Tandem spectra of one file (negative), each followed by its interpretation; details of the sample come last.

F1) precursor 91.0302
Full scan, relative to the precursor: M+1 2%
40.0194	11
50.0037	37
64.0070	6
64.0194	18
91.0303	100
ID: Ion formula C5H3N2-; adduct and structure open. (p = 1.00). Retention 0.0 min. Collision energy 77.
Fragment ions: 50.0037 C3N-; 64.0070 C3N2-•; 64.0194 C4H2N-; 91.0303 C5H3N2- (precursor)

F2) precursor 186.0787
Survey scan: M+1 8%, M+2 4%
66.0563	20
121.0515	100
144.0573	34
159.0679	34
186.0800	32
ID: C9H8N5-; most likely C9H9N5 as [M-H]-. No structure assigned. (p = 0.99). Retention 0.1 min. Collision energy 77.
Fragment ions: 121.0515 C5H5N4-; 144.0573 C8H6N3-; 159.0679 C8H7N4-; 186.0800 C9H8N5- (precursor)

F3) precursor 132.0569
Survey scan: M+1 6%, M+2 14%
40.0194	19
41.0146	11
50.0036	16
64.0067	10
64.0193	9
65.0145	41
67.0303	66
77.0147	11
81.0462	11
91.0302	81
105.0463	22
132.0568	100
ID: Ion formula C7H6N3-; adduct and structure open. (p = 1.00). Retention 0.1 min. Collision energy 77.
Fragment ions: 40.0194 C2H2N-; 50.0036 C3N-; 64.0067 C3N2-•; 64.0193 C4H2N-; 65.0145 C3HN2-; 67.0303 C3H3N2-; 77.0147 C4HN2-; 91.0302 C5H3N2-; 105.0463 C6H5N2-; 132.0568 C7H6N3- (precursor)

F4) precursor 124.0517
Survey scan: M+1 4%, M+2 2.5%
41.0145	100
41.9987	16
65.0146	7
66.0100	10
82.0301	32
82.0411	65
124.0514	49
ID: Ion formula C5H6N3O-; adduct and structure open. (p = 1.00). Retention 0.1 min. Collision energy 77.
Fragment ions: 41.9987 CNO-; 65.0146 C3HN2-; 82.0301 C4H4NO-; 82.0411 C3H4N3-; 124.0514 C5H6N3O- (precursor)

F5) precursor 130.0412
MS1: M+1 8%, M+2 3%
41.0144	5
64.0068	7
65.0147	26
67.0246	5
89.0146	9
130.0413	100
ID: Ion formula C7H4N3-; adduct and structure open. (p = 1.00). Retention 0.1 min. Collision energy 77.
Fragment ions: 64.0068 C3N2-•; 65.0147 C3HN2-; 130.0413 C7H4N3- (precursor)

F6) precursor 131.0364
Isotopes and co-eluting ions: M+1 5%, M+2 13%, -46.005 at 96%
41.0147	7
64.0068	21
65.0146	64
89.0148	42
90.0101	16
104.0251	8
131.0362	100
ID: Ion formula C6H3N4-; adduct and structure open. (p = 1.00). Retention 0.1 min. Collision energy 77.
Fragment ions: 64.0068 C3N2-•; 65.0146 C3HN2-; 90.0101 C4N3-; 131.0362 C6H3N4- (precursor)

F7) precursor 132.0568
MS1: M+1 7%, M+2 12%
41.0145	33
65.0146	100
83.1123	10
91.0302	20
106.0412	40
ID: Ion formula C7H6N3-; adduct and structure open. (p = 1.00). Retention 0.1 min. Collision energy 77.
Fragment ions: 65.0146 C3HN2-; 91.0302 C5H3N2-; 106.0412 C5H4N3-

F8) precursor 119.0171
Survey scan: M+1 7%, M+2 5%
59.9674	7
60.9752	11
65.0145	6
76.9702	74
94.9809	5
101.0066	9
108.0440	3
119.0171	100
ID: Tentative composition C4H7O2S-. (p = 0.51). Retention 0.1 min. Collision energy 77.
Fragment ions: 60.9752 CHOS-; 76.9702 CHO2S-; 101.0066 C4H5OS-; 119.0171 C4H7O2S- (precursor)

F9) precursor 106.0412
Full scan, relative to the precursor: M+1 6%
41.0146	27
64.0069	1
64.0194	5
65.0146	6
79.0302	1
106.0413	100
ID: Ion formula C5H4N3-; adduct and structure open. (p = 1.00). Retention 0.1 min. Collision energy 77.
Fragment ions: 64.0194 C4H2N-; 65.0146 C3HN2-; 106.0413 C5H4N3- (precursor)

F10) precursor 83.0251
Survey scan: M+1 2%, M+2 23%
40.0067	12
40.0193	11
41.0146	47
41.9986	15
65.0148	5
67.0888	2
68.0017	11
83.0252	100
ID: Ion formula C3H3N2O-; adduct and structure open. (p = 1.00). Retention 0.1 min. Collision energy 77.
Fragment ions: 40.0193 C2H2N-; 41.9986 CNO-; 65.0148 C3HN2-; 68.0017 C2N2O-•; 83.0252 C3H3N2O- (precursor)

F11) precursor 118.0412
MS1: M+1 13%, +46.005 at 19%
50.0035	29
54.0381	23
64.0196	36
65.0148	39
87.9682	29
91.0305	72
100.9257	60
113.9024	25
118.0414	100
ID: C6H4N3-; most likely C6H5N3 as [M-H]-. No structure assigned. (p = 0.96). Retention 0.1 min. Collision energy 77.
Fragment ions: 50.0035 C3N-; 64.0196 C4H2N-; 65.0148 C3HN2-; 91.0305 C5H3N2-; 118.0414 C6H4N3- (precursor)
Candidates for C6H5N3 [M-H]-, with the chance of each: 1H-imidazo[4,5-b]pyridine, c1cnc2nc[nH]c2c1 (0.10); other (0.90)

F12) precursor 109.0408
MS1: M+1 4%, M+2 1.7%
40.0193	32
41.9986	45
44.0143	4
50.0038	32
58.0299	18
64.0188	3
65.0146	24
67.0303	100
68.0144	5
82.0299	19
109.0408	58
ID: C5H5N2O-; most likely C5H6N2O as [M-H]-. No structure assigned. (p = 0.99). Retention 0.1 min. Collision energy 77.
Fragment ions: 40.0193 C2H2N-; 41.9986 CNO-; 44.0143 CH2NO-; 50.0038 C3N-; 65.0146 C3HN2-; 67.0303 C3H3N2-; 68.0144 C3H2NO-; 82.0299 C4H4NO-; 109.0408 C5H5N2O- (precursor)
Candidates for C5H6N2O [M-H]-, with the chance of each: N-[(Z)-2-cyanoethenyl]acetamide, CC(=O)NC=CC#N (0.31); N-(1-cyanoethenyl)acetamide, C=C(C#N)NC(C)=O (0.08); other (0.61)

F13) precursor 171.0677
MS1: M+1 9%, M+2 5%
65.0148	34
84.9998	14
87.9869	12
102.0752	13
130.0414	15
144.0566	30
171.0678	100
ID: C9H7N4-; most likely C9H8N4 as [M-H]-. No structure assigned. (p = 0.90). Retention 0.1 min. Collision energy 77.
Fragment ions: 65.0148 C3HN2-; 130.0414 C7H4N3-; 144.0566 C8H6N3-; 171.0678 C9H7N4- (precursor)
Candidates for C9H8N4 [M-H]-, with the chance of each: 2,2-dimethylpropane-1,1,3,3-tetracarbonitrile, CC(C)(C(C#N)C#N)C(C#N)C#N (0.07); 2-ethylpropane-1,1,3,3-tetracarbonitrile, CCC(C(C#N)C#N)C(C#N)C#N (0.07); other (0.86)

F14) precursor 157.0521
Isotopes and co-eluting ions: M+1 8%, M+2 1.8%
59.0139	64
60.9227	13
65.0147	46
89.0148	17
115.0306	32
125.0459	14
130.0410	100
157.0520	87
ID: C8H5N4-; most likely C8H6N4 as [M-H]-. No structure assigned. (p = 0.92). Retention 0.1 min. Collision energy 77.
Fragment ions: 65.0147 C3HN2-; 130.0410 C7H4N3-; 157.0520 C8H5N4- (precursor)
Candidates for C8H6N4 [M-H]-, with the chance of each: [3-(cyanoamino)phenyl]cyanamide, N#CNc1cccc(NC#N)c1 (0.05); [2-(cyanoamino)phenyl]cyanamide, N#CNc1ccccc1NC#N (0.05); quinoxaline-2,3-diimine, N=C1N=c2ccccc2=NC1=N (0.05); [4-(cyanoamino)phenyl]cyanamide, N#CNc1ccc(NC#N)cc1 (0.04); other (0.81)

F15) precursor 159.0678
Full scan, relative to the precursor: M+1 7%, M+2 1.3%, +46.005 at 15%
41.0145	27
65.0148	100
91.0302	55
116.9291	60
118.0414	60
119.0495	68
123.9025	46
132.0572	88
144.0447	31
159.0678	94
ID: Ion formula C8H7N4-; adduct and structure open. (p = 0.98). Retention 0.1 min. Collision energy 77.
Fragment ions: 65.0148 C3HN2-; 91.0302 C5H3N2-; 118.0414 C6H4N3-; 119.0495 C6H5N3-•; 132.0572 C7H6N3-; 144.0447 C7H4N4-•; 159.0678 C8H7N4- (precursor)

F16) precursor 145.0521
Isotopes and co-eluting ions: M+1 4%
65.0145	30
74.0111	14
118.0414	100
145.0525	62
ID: C7H5N4-; most likely C7H6N4 as [M-H]-. No structure assigned. (p = 0.94). Retention 0.1 min. Collision energy 77.
Fragment ions: 65.0145 C3HN2-; 118.0414 C6H4N3-; 145.0525 C7H5N4- (precursor)

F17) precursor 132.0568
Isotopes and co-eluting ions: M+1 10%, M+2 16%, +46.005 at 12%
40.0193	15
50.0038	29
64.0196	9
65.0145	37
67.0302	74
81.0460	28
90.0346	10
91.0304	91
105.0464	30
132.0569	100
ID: Ion formula C7H6N3-; adduct and structure open. (p = 1.00). Retention 0.1 min. Collision energy 77.
Fragment ions: 40.0193 C2H2N-; 50.0038 C3N-; 64.0196 C4H2N-; 65.0145 C3HN2-; 67.0302 C3H3N2-; 90.0346 C6H4N-; 91.0304 C5H3N2-; 105.0464 C6H5N2-; 132.0569 C7H6N3- (precursor)

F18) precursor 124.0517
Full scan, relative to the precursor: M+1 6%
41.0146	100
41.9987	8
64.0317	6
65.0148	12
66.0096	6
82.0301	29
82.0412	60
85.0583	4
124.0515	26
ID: Ion formula C5H6N3O-; adduct and structure open. (p = 1.00). Retention 0.1 min. Collision energy 77.
Fragment ions: 41.9987 CNO-; 65.0148 C3HN2-; 82.0301 C4H4NO-; 82.0412 C3H4N3-; 124.0515 C5H6N3O- (precursor)

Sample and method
Source: Escherichia coli
Instrument: Thermo Orbitrap Exploris 240
Material: bacterial cell pellet
Treatment: untreated growth control
Time: 2 h
Strain: clinical isolate
Run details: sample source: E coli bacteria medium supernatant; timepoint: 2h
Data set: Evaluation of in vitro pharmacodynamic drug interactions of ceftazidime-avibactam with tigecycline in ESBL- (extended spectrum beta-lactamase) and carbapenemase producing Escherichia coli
